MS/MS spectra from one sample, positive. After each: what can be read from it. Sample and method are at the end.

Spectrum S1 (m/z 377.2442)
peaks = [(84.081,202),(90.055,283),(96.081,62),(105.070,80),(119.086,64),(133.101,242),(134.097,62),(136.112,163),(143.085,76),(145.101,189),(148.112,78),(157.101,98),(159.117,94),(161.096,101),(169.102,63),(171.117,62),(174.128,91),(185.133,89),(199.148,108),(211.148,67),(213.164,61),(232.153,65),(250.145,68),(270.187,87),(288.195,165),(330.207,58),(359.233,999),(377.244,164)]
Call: Likely formula C21H32N2O4 ([M+H]+, ion C21H33N2O4+). Estimated probability 0.71. Eluted at 170 s.
Peaks: 84.081 = C5H10N+; 90.055 = C3H8NO2+; 96.081 = C6H10N+; 105.070 = C8H9+; 119.086 = C9H11+; 133.101 = C10H13+; 134.097 = C9H12N+; 136.112 = C9H14N+; 143.085 = C11H11+; 145.101 = C11H13+; 148.112 = C10H14N+; 157.101 = C12H13+; 159.117 = C12H15+; 161.096 = C11H13O+; 169.102 = C13H13+; 171.117 = C13H15+; 174.128 = C12H16N+; 185.133 = C14H17+ loss of C7H16N2O4; 199.148 = C15H19+ loss of C6H14N2O4; 211.148 = C16H19+ loss of C5H14N2O4; 213.164 = C16H21+ loss of C5H12N2O4; 250.145 = C14H20NO3+ loss of C7H13NO; 270.187 = C18H24NO+ loss of C3H9NO3; 330.207 = C20H28NO3+ loss of CH5NO; 359.233 = C21H31N2O3+ loss of H2O; 377.244 = C21H33N2O4+ precursor

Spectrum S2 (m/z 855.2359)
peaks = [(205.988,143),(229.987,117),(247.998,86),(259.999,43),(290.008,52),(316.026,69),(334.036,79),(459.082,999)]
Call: No annotation. Eluted at 183 s.

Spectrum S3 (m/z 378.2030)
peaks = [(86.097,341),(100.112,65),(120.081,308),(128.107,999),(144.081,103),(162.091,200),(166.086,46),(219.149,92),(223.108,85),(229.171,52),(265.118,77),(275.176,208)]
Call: Likely formula C19H27N3O5 ([M+H]+, ion C19H28N3O5+). Estimated probability 0.99. Eluted at 166 s.
Peaks: 86.097 = C5H12N+; 100.112 = C6H14N+; 120.081 = C8H10N+; 128.107 = C7H14NO+; 144.081 = C10H10N+; 162.091 = C10H12NO+; 166.086 = C9H12NO2+; 219.149 = C13H19N2O+ loss of C6H9NO4; 223.108 = C11H15N2O3+ loss of C8H13NO2; 229.171 = C15H21N2+ loss of C4H7NO5; 265.118 = C13H17N2O4+ loss of C6H11NO; 275.176 = C16H23N2O2+ loss of C3H5NO3

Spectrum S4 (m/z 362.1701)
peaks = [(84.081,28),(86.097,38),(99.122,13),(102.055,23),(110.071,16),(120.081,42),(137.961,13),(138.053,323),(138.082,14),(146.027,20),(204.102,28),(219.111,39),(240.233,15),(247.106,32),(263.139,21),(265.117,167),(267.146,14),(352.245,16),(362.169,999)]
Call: Likely formula C16H25N3O5 ([M+Na]+, ion C16H25N3NaO5+). Estimated probability 0.94. Eluted at 136 s.
Peaks: 84.081 = C5H10N+; 86.097 = C5H12N+; 102.055 = C4H8NO2+; 110.071 = C5H8N3+; 120.081 = C8H10N+; 138.053 = C5H9NNaO2+; 204.102 = C12H14NO2+ loss of C4H11N2NaO3; 219.111 = C10H16N2NaO2+ loss of C6H9NO3; 247.106 = C11H16N2NaO3+ loss of C5H9NO2; 263.139 = C14H19N2O3+ loss of C2H6NNaO2; 265.117 = C11H18N2NaO4+ loss of C5H7NO; 267.146 = C15H20N2NaO+ loss of CH5NO4; 362.169 = C16H25N3NaO5+ precursor
Chance of each structure for C16H25N3O5 [M+Na]+: 0.29 CCC(C)C(NC(=O)C1CCC(=O)N1)C(=O)N1CCCC1C(=O)O; 0.26 CC(C)CC(NC(=O)C1CCC(=O)N1)C(=O)N1CCCC1C(=O)O; 0.45 other

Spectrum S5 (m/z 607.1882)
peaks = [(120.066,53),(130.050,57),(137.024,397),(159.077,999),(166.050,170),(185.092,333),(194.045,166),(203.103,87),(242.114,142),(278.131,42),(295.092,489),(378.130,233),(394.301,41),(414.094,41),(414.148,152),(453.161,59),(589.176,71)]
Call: Likely formula C26H30N4O13 ([M+H]+, ion C26H31N4O13+). Estimated probability 0.95. Eluted at 155 s.
Peaks: 120.066 = C4H10NO3+; 130.050 = C5H8NO3+; 137.024 = C7H5O3+; 159.077 = C6H11N2O3+; 166.050 = C8H8NO3+; 185.092 = C8H13N2O3+; 194.045 = C9H8NO4+; 203.103 = C8H15N2O4+; 242.114 = C10H16N3O4+; 295.092 = C13H15N2O6+; 378.130 = C17H20N3O7+; 414.094 = C19H16N3O8+ loss of C7H15NO5
Chance of each structure for C26H30N4O13 [M+H]+: 0.44 Bacillibactin C, CC(O)C(NC(=O)CNC(=O)c1cccc(O)c1O)C(=O)OC(C)C(NC(=O)CNC(=O)c1cccc(O)c1O)C(=O)O; 0.56 other

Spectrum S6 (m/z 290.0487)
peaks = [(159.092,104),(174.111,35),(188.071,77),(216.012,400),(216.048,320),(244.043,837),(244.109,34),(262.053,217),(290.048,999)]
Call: Likely formula C14H11NO4S ([M+H]+, ion C14H12NO4S+). Estimated probability 0.76. Eluted at 139 s.
Peaks: 188.071 = C11H10NO2+ loss of C3H2O2S; 216.012 = C11H6NO2S+ loss of C3H6O2; 216.048 = C12H10NOS+ loss of C2H2O3; 244.043 = C13H10NO2S+ loss of CH2O2; 262.053 = C13H12NO3S+ loss of CO; 290.048 = C14H12NO4S+ precursor

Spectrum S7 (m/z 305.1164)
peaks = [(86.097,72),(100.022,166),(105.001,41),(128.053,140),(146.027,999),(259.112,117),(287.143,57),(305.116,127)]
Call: Likely formula C12H20N2O5S ([M+H]+, ion C12H21N2O5S+). Estimated probability 0.97. Eluted at 149 s.
Peaks: 86.097 = C5H12N+; 100.022 = C4H6NS+; 105.001 = C3H5O2S+; 128.053 = C6H10NS+ loss of C6H11NO5; 146.027 = C5H8NO2S+ loss of C7H13NO3; 259.112 = C11H19N2O3S+ loss of CH2O2; 305.116 = C12H21N2O5S+ precursor

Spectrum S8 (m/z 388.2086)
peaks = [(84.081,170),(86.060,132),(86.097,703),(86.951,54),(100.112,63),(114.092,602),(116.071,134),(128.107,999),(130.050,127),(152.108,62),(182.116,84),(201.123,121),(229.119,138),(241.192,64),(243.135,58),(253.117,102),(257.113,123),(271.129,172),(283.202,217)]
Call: Likely formula C17H29N3O7 ([M+H]+, ion C17H30N3O7+). Estimated probability 0.94. Eluted at 151 s.
Peaks: 84.081 = C5H10N+; 86.060 = C4H8NO+; 86.097 = C5H12N+; 100.112 = C6H14N+; 114.092 = C6H12NO+; 116.071 = C5H10NO2+; 128.107 = C7H14NO+; 130.050 = C5H8NO3+; 152.108 = C9H14NO+; 201.123 = C9H17N2O3+ loss of C8H13NO4; 229.119 = C10H17N2O4+ loss of C7H13NO3; 241.192 = C13H25N2O2+ loss of C4H5NO5; 243.135 = C11H19N2O4+ loss of C6H11NO3; 257.113 = C11H17N2O5+ loss of C6H13NO2; 271.129 = C12H19N2O5+ loss of C5H11NO2; 283.202 = C15H27N2O3+ loss of C2H3NO4

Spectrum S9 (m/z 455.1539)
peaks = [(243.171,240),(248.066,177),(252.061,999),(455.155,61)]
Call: Unassigned. Eluted at 186 s.

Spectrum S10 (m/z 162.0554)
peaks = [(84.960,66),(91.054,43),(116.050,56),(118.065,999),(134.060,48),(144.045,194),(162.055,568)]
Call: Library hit: Indole-3-carboxylic acid; C9H7NO2; [M+H]+; O=C(O)c1c[nH]c2ccccc12. Eluted at 158 s.
Peaks: 91.054 = C7H7+ loss of C2HNO2; 116.050 = C8H6N+ loss of CH2O2; 118.065 = C8H8N+ loss of CO2; 134.060 = C8H8NO+ loss of CO; 144.045 = C9H6NO+ loss of H2O; 162.055 = C9H8NO2+ precursor

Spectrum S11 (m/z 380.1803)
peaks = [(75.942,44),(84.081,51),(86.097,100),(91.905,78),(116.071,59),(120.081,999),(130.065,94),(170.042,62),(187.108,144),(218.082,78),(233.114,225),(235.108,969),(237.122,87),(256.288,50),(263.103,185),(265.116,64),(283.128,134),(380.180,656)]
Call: Likely formula C16H27N3O6 ([M+Na]+, ion C16H27N3NaO6+). This ion alone may not settle the call. Estimated probability 0.92. Eluted at 132 s.
Peaks: 84.081 = C5H10N+; 86.097 = C5H12N+; 116.071 = C5H10NO2+; 120.081 = C8H10N+; 130.065 = C9H8N+; 187.108 = C8H15N2O3+ loss of C8H12NNaO3; 233.114 = C9H17N2O5+ loss of C7H10NNaO; 235.108 = C12H15N2O3+ loss of C4H12NNaO3; 237.122 = C10H18N2NaO3+ loss of C6H9NO3; 263.103 = C13H15N2O4+ loss of C3H12NNaO2; 265.116 = C11H18N2NaO4+ loss of C5H9NO2; 283.128 = C11H20N2NaO5+ loss of C5H7NO; 380.180 = C16H27N3NaO6+ precursor

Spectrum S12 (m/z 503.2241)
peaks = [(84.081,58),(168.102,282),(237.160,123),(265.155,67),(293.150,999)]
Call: Level 4: C22H34N2O11 | [M+H]+. Eluted at 154 s.
Peaks: 84.081 = C5H10N+; 168.102 = C9H14NO2+; 237.160 = C13H21N2O2+; 265.155 = C14H21N2O3+; 293.150 = C15H21N2O4+

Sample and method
Source: Bacillus subtilis
Mass spectrometer: Q Exactive
Project: Bacillus-Fungus interaction IV
Keywords: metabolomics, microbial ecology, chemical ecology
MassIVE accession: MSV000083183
